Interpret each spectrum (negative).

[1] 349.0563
Strong: m/z 137.024 [C7H5O3-], 165.019 [C8H5O4-], 197.045 [C9H9O5-]
Medium: m/z 97.029 [C5H5O2-], 121.030 [C7H5O2-], 123.009, 151.004, 349.057 [C16H13O9- (precursor)]
Weak: m/z 59.014, 71.014, 83.014, 93.035, 95.014, 96.960, 139.003, 166.023, 198.049, 317.030 [C15H9O8- (loss of CH4O)]
Assignment: Likely formula C16H14O9 ([M-H]-, ion C16H13O9-). Estimated probability 1.00. Energy setting: 27.5.

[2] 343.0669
Strong: m/z 191.056 [C7H11O6-]
Medium: m/z 125.025 [C6H5O3-], 169.014 [C7H5O5-]
Weak: m/z 59.014, 71.014, 85.030 [C4H5O2-], 87.009, 93.035 [C6H5O-], 107.014, 111.045 [C6H7O2-], 127.040 [C6H7O3-], 170.017, 173.045 [C7H9O5-], 192.059, 343.066 [C14H15O10- (precursor)]
Assignment: C14H16O10, [M-H]-: Theogallin or an isomer (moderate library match). O=C(OC1CC(O)(C(=O)O)CC(O)C1O)c1cc(O)c(O)c(O)c1. Energy setting: 27.5.

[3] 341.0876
Strong: m/z 85.029 [C4H5O2-], 111.009 [C5H3O3-], 129.019 [C5H5O4-], 205.035 [C7H9O7-], 223.046 [C7H11O8-]
Medium: m/z 57.035 [C3H5O-], 59.014 [C2H3O2-], 71.014 [C3H3O2-], 83.014 [C4H3O2-], 96.960
Weak: m/z 55.019 [C3H3O-], 79.957, 89.025 [C3H5O3-], 98.956, 101.024 [C4H5O3-], 147.030 [C5H7O5-], 169.014 [C7H5O5-], 179.035 [C9H7O4-]
Assignment: Likely formula C15H18O9 ([M-H]-, ion C15H17O9-). Estimated probability 0.95. Energy setting: 27.5.

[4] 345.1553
Strong: m/z 59.014 [C2H3O2-], 241.144 [C13H21O4-]
Medium: m/z 99.045 [C5H7O2-], 123.082 [C8H11O-], 285.134 [C14H21O6- (loss of C2H4O2)]
Weak: m/z 57.034 [C3H5O-], 60.017, 71.050, 123.045, 125.025, 167.072, 169.015, 242.148, 267.125, 270.057, 286.138, 303.145, 345.154 [C16H25O8- (precursor)]
Assignment: Formula only (level 4): ion C16H25O8-; adduct uncertain. Energy setting: 27.5.

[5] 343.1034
Strong: m/z 169.014 [C7H5O5-], 191.056 [C7H11O6-]
Medium: m/z 123.009, 125.025 [C6H5O3-], 138.032 [C7H6O3-•], 139.040 [C7H7O3-]
Weak: m/z 59.014, 71.014, 85.030 [C4H5O2-], 87.009, 93.035, 107.014, 124.017, 127.040, 173.045, 181.051, 192.060, 343.104 [C15H19O9- (precursor)]
Assignment: Likely formula C15H20O9 ([M-H]-, ion C15H19O9-). Estimated probability 0.80. Energy setting: 27.5.

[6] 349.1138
Strong: m/z 59.014 [C2H3O2-], 71.014 [C3H3O2-], 85.029 [C4H5O2-], 96.960, 99.045 [C5H7O2-], 113.024 [C5H5O3-], 249.061 [C9H13O8-], 267.072 [C9H15O9- (loss of C5H6O)], 349.113 [C14H21O10- (precursor)]
Medium: m/z 75.009 [C2H3O3-], 87.009 [C3H3O3-], 89.025 [C3H5O3-], 99.009 [C4H3O3-], 128.036
Weak: m/z 72.993 [C2HO3-], 95.014 [C5H3O2-], 133.069, 260.035
Assignment: Composition C14H21O10-; not identified further. Estimated probability 1.00. Energy setting: 27.5.

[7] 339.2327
Strong: m/z 163.113 [C11H15O-], 183.012, 339.234 [C23H31O2- (precursor)]
Weak: m/z 119.050, 164.116, 170.004, 184.017, 197.028, 239.076
Assignment: Likely formula C23H32O2 ([M-H]-, ion C23H31O2-). Estimated probability 0.96. Energy setting: 27.5.
Possible structures for C23H32O2 [M-H]- (probability): 0.30 2,2`-Methylenebis(6-tert-butyl-p-cresol), Cc1cc(Cc2cc(C)cc(C(C)(C)C)c2O)c(O)c(C(C)(C)C)c1; 0.05 Cc1ccc(C(C)(C)C)c(Cc2c(C(C)(C)C)ccc(C)c2O)c1O; 0.04 Cc1cc(O)c(Cc2c(O)cc(C)cc2C(C)(C)C)c(C(C)(C)C)c1; 0.04 Cc1cc(O)c(C(C)(C)C)cc1Cc1cc(C(C)(C)C)c(O)cc1C; 0.04 Cc1cc(O)c(Cc2cc(C(C)(C)C)c(C)cc2O)cc1C(C)(C)C; 0.53 other

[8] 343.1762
Strong: m/z 59.014 [C2H3O2-]
Medium: m/z 191.056 [C7H11O6-]
Weak: m/z 71.014, 75.009, 85.030, 95.952, 96.960, 101.061, 107.014, 121.030, 125.025, 169.014 [C7H5O5-], 218.107, 283.191, 301.168, 301.201
Assignment: Composition C17H27O7-; not identified further. Estimated probability 0.99. Energy setting: 27.5.

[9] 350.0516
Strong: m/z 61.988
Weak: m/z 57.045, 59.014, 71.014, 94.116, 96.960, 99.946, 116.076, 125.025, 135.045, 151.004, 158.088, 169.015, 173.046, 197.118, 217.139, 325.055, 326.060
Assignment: Precursor ion composition C15H12NO9-; no structure assigned. Energy setting: 27.5.

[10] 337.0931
Strong: m/z 191.056 [C7H11O6-]
Medium: m/z 96.960, 337.096 [C16H17O8- (precursor)]
Weak: m/z 59.014, 71.014, 85.030, 87.009, 93.035 [C6H5O-], 99.009, 111.045 [C6H7O2-], 119.050, 125.024, 127.040, 143.071, 163.040 [C9H7O3-], 169.014, 173.045 [C7H9O5-], 192.060
Assignment: C16H18O8, [M-H]-: 1,3,4-trihydroxy-5-[(E)-3-(4-hydroxyphenyl)prop-2-enoyl]oxycyclohexane-1-carboxylic acid or an isomer (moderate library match). c1cc(C=CC(=O)OC2CC(O)(C(=O)O)CC(O)C2O)ccc1O. Energy setting: 27.5.

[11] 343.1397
Strong: m/z 181.051 [C9H9O4-], 195.139 [C12H19O2-]
Medium: m/z 59.014 [C2H3O2-], 137.061 [C8H9O2-], 169.014 [C7H5O5-], 191.056 [C7H11O6-]
Weak: m/z 57.034 [C3H5O-], 71.014, 85.029 [C4H5O2-], 109.030 [C6H5O2-], 109.066 [C7H9O-], 119.050, 121.029 [C7H5O2-], 125.024 [C6H5O3-], 135.046 [C8H7O2-], 137.051, 179.035 [C9H7O4-], 182.054
Assignment: Ion C16H23O8-; neutral C16H24O8, RDBE 5; structure open. Energy setting: 27.5.

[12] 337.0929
Strong: m/z 119.050 [C8H7O- (*C=Cc1ccc(O)cc1)], 163.040 [C9H7O3- coumarate]
Medium: m/z 191.056 [C7H11O6- quinate]
Weak: m/z 59.014, 83.050 [C5H7O-], 85.030 [C4H5O2-], 93.034 [C6H5O- (*c1ccc(O)cc1)], 111.045 [C6H7O2-], 120.054, 155.035 [C7H7O4-], 164.044, 173.046 [C7H9O5- (*C1CC(O)(C(=O)O)CC(O)C1O)], 337.093 [C16H17O8- (precursor)]
Assignment: 1,3,4-trihydroxy-5-[(E)-3-(4-hydroxyphenyl)prop-2-enoyl]oxycyclohexane-1-carboxylic acid, C16H18O8, [M-H]-, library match (level 2). SMILES C1(O)(C(=O)O)CC(O)C(O)C(OC(=O)C=Cc2ccc(O)cc2)C1. Energy setting: 27.5.

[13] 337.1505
Strong: m/z 59.014 [C2H3O2-], 71.014 [C3H3O2-], 89.024 [C3H5O3-], 101.024 [C4H5O3-], 337.150 [C14H25O9- (precursor)]
Medium: m/z 85.029 [C4H5O2-], 113.024 [C5H5O3-], 119.035 [C4H7O4-], 191.056 [C7H11O6-]
Weak: m/z 72.993 [C2HO3-], 83.014, 87.009 [C3H3O3-], 93.035 [C6H5O-], 95.014 [C5H3O2-], 96.960, 111.009, 163.040 [C9H7O3-], 173.045 [C7H9O5-]
Assignment: Composition C14H25O9-; not identified further. Estimated probability 1.00. Energy setting: 27.5.

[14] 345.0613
Strong: m/z 123.045 [C7H7O2-], 301.072 [C16H13O6- (loss of CO2)]
Medium: m/z 59.014 [C2H3O2-], 96.960, 108.022 [C6H4O2-•], 121.029 [C7H5O2-], 242.059 [C14H10O4-•], 257.082 [C15H13O4- (loss of C2O4)], 286.048 [C15H10O6-•]
Weak: m/z 125.025 [C6H5O3-], 133.030 [C8H5O2-], 165.019 [C8H5O4-], 169.014 [C7H5O5-], 178.027, 185.061 [C12H9O2-], 235.116, 265.127, 302.076
Assignment: Likely formula C17H14O8 ([M-H]-, ion C17H13O8-). Estimated probability 0.97. Energy setting: 27.5.

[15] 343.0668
Strong: m/z 125.024 [C6H5O3-], 169.014 [C7H5O5-], 191.056 [C7H11O6-]
Medium: m/z 93.035 [C6H5O-], 173.045 [C7H9O5-], 343.067 [C14H15O10- (precursor)]
Weak: m/z 59.014, 67.019, 69.035, 85.029 [C4H5O2-], 107.014, 111.045, 126.028, 127.040, 137.025, 155.035, 170.017, 192.059
Assignment: Composition C14H15O10-; not identified further. Class: Organooxygen compounds. Estimated probability 1.00. Energy setting: 27.5.

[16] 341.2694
Strong: m/z 279.269 [C19H35O- (loss of CH2O3)], 341.269 [C20H37O4- (precursor)]
Medium: m/z 323.259 [C20H35O3- (loss of H2O)]
Weak: m/z 59.014 [C2H3O2-], 71.014 [C3H3O2-], 89.024 [C3H5O3-], 101.024, 113.024, 119.035, 151.004, 179.056, 277.254, 280.273, 297.280, 324.264
Assignment: Likely formula C20H38O4 ([M-H]-, ion C20H37O4-). Estimated probability 0.97. Energy setting: 27.5.
Possible structures for C20H38O4 [M-H]- (probability): 0.29 Eicosanedioic acid, O=C(O)CCCCCCCCCCCCCCCCCCC(=O)O; 0.08 2,6,10,14-tetramethylhexadecanedioic acid, CC(CCCC(C)CCCC(C)C(=O)O)CCCC(C)CC(=O)O; 0.63 other

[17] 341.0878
Strong: m/z 85.030 [C4H5O2-], 96.960, 111.009 [C5H3O3-], 129.020 [C5H5O4-], 205.035 [C7H9O7-], 223.046 [C7H11O8-]
Medium: m/z 57.035 [C3H5O-], 59.014 [C2H3O2-], 71.014 [C3H3O2-], 89.024 [C3H5O3-], 101.025 [C4H5O3-]
Weak: m/z 55.019 [C3H3O-], 79.957, 83.014 [C4H3O2-], 93.035 [C6H5O-], 113.025 [C5H5O3-], 121.029 [C7H5O2-], 135.045 [C8H7O2-]
Assignment: Likely formula C15H18O9 ([M-H]-, ion C15H17O9-). Estimated probability 0.95. Energy setting: 27.5.

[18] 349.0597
Strong: m/z 96.960 [HO4S-], 180.079 [C10H12O3-•], 269.103 [C13H17O6- (loss of SO3)], 349.060 [C13H17O9S- (precursor)]
Medium: m/z 192.079 [C11H12O3-•], 195.103 [C11H15O3-], 207.103 [C12H15O3-], 210.090 [C11H14O4-•], 225.113 [C12H17O4-], 287.059 [C12H15O6S- (loss of CH2O3)]
Weak: m/z 59.014 [C2H3O2-], 71.014 [C3H3O2-], 79.957, 85.029 [C4H5O2-], 135.045, 239.092, 251.092, 270.106
Assignment: Likely formula C13H18O9S ([M-H]-, ion C13H17O9S-). Estimated probability 0.82. Energy setting: 27.5.

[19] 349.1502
Strong: m/z 59.014 [C2H3O2-]
Weak: m/z 60.017, 69.034, 71.014 [C3H3O2-], 73.030, 85.029, 89.025 [C3H5O3-], 96.960, 99.009, 101.024, 113.024, 119.035, 134.036, 137.024, 161.045, 165.019 [C8H5O4-], 197.046, 287.118
Assignment: Composition C15H25O9-; not identified further. Estimated probability 0.99. Energy setting: 27.5.

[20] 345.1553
Strong: m/z 59.014 [C2H3O2-], 71.014 [C3H3O2-], 89.024 [C3H5O3-], 101.024 [C4H5O3-], 153.092, 197.082, 345.155 [C16H25O8- (precursor)]
Medium: m/z 73.030 [C3H5O2-], 85.030 [C4H5O2-], 113.025 [C5H5O3-], 119.035 [C4H7O4-], 121.102, 123.045, 161.045 [C6H9O5-], 183.102 [C10H15O3-], 258.093
Weak: m/z 96.960, 173.045
Assignment: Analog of 2-[1-hydroxy-1-(4-methoxyphenyl)propan-2-yl]oxy-6-(hydroxymethyl)oxane-3,4,5-triol (COc1ccc(C(O)C(C)OC2OC(CO)C(O)C(O)C2O)cc1); mass difference +2.0157, +H2. 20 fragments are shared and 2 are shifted. That gives C16H26O8 ([M-H]-). Treat the relationship as a lead only. Energy setting: 27.5.

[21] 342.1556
Strong: m/z 88.040 [C3H6NO2-], 182.155 [C11H20NO-], 226.145 [C12H20NO3-], 227.129 [C12H19O4-], 342.155 [C16H24NO7- (precursor)]
Medium: m/z 58.030 [C2H4NO-], 71.014 [C3H3O2-], 115.004 [C4H3O4-], 132.030 [C4H6NO4-], 165.128 [C11H17O-], 183.139 [C11H19O2-], 191.056 [C7H11O6-]
Weak: m/z 59.014 [C2H3O2-], 136.040 [C7H6NO2-], 169.014 [C7H5O5-], 236.166 [C14H22NO2-], 254.177 [C14H24NO3- (loss of C2O4)], 324.146 [C16H22NO6- (loss of H2O)]
Assignment: Likely formula C16H25NO7 ([M-H]-, ion C16H24NO7-). Class: Carboxylic acids and derivatives. Estimated probability 1.00. Energy setting: 27.5.

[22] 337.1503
Strong: m/z 59.014 [C2H3O2-], 71.014 [C3H3O2-], 89.024 [C3H5O3-], 101.024 [C4H5O3-], 337.150 [C14H25O9- (precursor)]
Medium: m/z 85.030 [C4H5O2-], 113.025 [C5H5O3-], 119.035 [C4H7O4-], 191.056 [C7H11O6-]
Weak: m/z 58.006, 72.993 [C2HO3-], 83.014 [C4H3O2-], 93.034 [C6H5O-], 95.014, 96.960, 111.009 [C5H3O3-], 119.050, 163.040
Assignment: Likely formula C14H26O9 ([M-H]-, ion C14H25O9-). Estimated probability 0.97. Energy setting: 27.5.

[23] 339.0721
Strong: m/z 91.019, 135.009, 153.019 [C7H5O4-]
Medium: m/z 109.029 [C6H5O2-], 339.072 [C15H15O9- (precursor)]
Weak: m/z 59.014, 65.040, 67.019, 92.023, 96.960, 121.029, 136.011, 137.024, 149.024, 154.023, 161.025, 177.020, 189.019
Assignment: Likely formula C15H16O9 ([M-H]-, ion C15H15O9-). Estimated probability 0.98. Energy setting: 27.5.

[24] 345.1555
Strong: m/z 183.139 [C11H19O2-], 227.129 [C12H19O4-]
Medium: m/z 135.030 [C4H7O5-], 165.128 [C11H17O-], 345.155 [C16H25O8- (precursor)]
Weak: m/z 59.014 [C2H3O2-], 71.014, 75.009, 111.081, 117.020, 123.045 [C7H7O2-], 166.131, 184.142, 209.118, 228.132
Assignment: Composition C16H25O8-; not identified further. Estimated probability 0.95. Energy setting: 27.5.

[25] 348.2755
Strong: m/z 59.014 [C2H3O2-]
Weak: m/z 57.035 [C3H5O-], 71.014 [C3H3O2-], 89.024 [C3H5O3-], 113.025, 119.078, 124.878, 269.045
Assignment: Likely formula C18H39NO5 ([M-H]-, ion C18H38NO5-). Estimated probability 0.81. Energy setting: 27.5.
Possible structures for C18H39NO5 [M-H]- (probability): 0.13 6-(dodecylamino)hexane-1,2,3,4,5-pentol, CCCCCCCCCCCCNCC(O)C(O)C(O)C(O)CO; 0.05 6-[methyl(undecyl)amino]hexane-1,2,3,4,5-pentol, CCCCCCCCCCCN(C)CC(O)C(O)C(O)C(O)CO; 0.82 other

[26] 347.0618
Strong: m/z 195.051 [C6H11O7-], 347.059 [C13H15O11- (precursor)]
Medium: m/z 75.010 [C2H3O3-], 125.025 [C6H5O3-], 129.019 [C5H5O4-], 169.014 [C7H5O5-]
Weak: m/z 59.014 [C2H3O2-], 71.015 [C3H3O2-], 85.030 [C4H5O2-], 89.025 [C3H5O3-], 99.009 [C4H3O3-], 107.014, 159.030 [C6H7O5-], 177.040 [C6H9O6-], 196.054, 211.024, 271.045 [C11H11O8- (loss of C2H4O3)], 329.052 [C13H13O10- (loss of H2O)]
Assignment: Likely formula C13H16O11 ([M-H]-, ion C13H15O11-). Estimated probability 1.00. Energy setting: 27.5.
Possible structures for C13H16O11 [M-H]- (probability): 0.19 O=C(OCC(O)C(O)C(O)C(O)C(=O)O)c1cc(O)c(O)c(O)c1 (in silico); 0.81 other

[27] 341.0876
Strong: m/z 149.024 [C8H5O3-], 164.048 [C9H8O3-•], 223.061 [C11H11O5-]
Medium: m/z 59.014, 121.029 [C7H5O2-], 135.030 [C4H7O5-]
Weak: m/z 71.014 [C3H3O2-], 89.024, 96.960, 101.024, 113.025, 125.024, 147.045 [C9H7O2-], 150.028, 165.051, 169.014, 179.071 [C10H11O3-], 224.065
Assignment: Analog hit: Sinapoyl malate | COc1cc(C=CC(=O)OC(CC(=O)O)C(=O)O)cc(OC)c1O | [M-H]- | delta +2.0157 | +H2. 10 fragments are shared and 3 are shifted. So [M-H]- of C15H18O9. Reads as two more hydrogens (a reduced form). The formula is firmer than the structure. Energy setting: 27.5.

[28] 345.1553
Strong: m/z 59.014 [C2H3O2-], 71.014 [C3H3O2-], 89.024 [C3H5O3-], 101.024 [C4H5O3-], 153.092, 197.082, 345.155 [C16H25O8- (precursor)]
Medium: m/z 73.030 [C3H5O2-], 85.030 [C4H5O2-], 113.025 [C5H5O3-], 119.035 [C4H7O4-], 121.102, 123.045, 161.045 [C6H9O5-], 183.102 [C10H15O3-], 258.093
Weak: m/z 96.960, 173.045
Assignment: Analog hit: 2-[1-hydroxy-1-(4-methoxyphenyl)propan-2-yl]oxy-6-(hydroxymethyl)oxane-3,4,5-triol | COc1ccc(C(O)C(C)OC2OC(CO)C(O)C(O)C2O)cc1 | [M-H]- | delta +2.0157 | +H2. (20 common, 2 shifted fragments) Likely C16H26O8, observed as [M-H]-. The formula is firmer than the structure. Energy setting: 27.5.

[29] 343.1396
Strong: m/z 181.087 [C10H13O3-]
Medium: m/z 136.053 [C8H8O2-•], 180.043 [C9H8O4-•]
Weak: m/z 59.014 [C2H3O2-], 71.014, 85.029, 93.035, 122.037, 125.024 [C6H5O3-], 137.024, 137.061, 166.064, 169.014 [C7H5O5-], 173.046, 181.054, 182.090, 191.056 [C7H11O6-], 343.140 [C16H23O8- (precursor)]
Assignment: Likely formula C16H24O8 ([M-H]-, ion C16H23O8-). Estimated probability 0.97. Energy setting: 27.5.
Possible structures for C16H24O8 [M-H]- (probability): 0.09 CC(O)CCc1ccc(OC2OC(CO)C(O)C(O)C2O)c(O)c1 (in silico); 0.08 CC(O)CCc1ccc(O)c(OC2OC(CO)C(O)C(O)C2O)c1 (in silico); 0.83 other

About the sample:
Species named by the depositors: Calliandra haematocephala
Instrument: Q Exactive
Project: Reference metabolome of Calliandra haematocephala, several tissues, redundant spectra removed
